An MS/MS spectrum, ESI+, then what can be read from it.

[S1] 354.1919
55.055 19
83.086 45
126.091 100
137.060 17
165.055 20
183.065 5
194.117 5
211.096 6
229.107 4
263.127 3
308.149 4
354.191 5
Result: Ion formula probably C18H28NO6+. RT = 3.4 min.
Annotated peaks: m/z 55.055 C4H7+ | m/z 83.086 C6H11+ | m/z 126.091 C7H12NO+ | m/z 137.060 C8H9O2+ | m/z 165.055 C9H9O3+ (C9H19NO3 lost) | m/z 183.065 C9H11O4+ (C9H17NO2 lost) | m/z 194.117 C11H16NO2+ (C7H12O4 lost) | m/z 211.096 C11H15O4+ (C7H13NO2 lost) | m/z 229.107 C11H17O5+ (C7H11NO lost) | m/z 354.191 precursor

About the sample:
Source: Homo sapiens
Mass spectrometer: Q Exactive
Study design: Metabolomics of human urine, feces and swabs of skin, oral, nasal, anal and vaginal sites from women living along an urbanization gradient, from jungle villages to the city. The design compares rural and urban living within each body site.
Clinical group: healthy
Method: C18 positive ESI, Q Exactive
Material: feces
Extract: ethanol-water (9:1)
Dataset: Amerindians UrbanizationGradient
Tags: feces, urine, skin, urban
Repository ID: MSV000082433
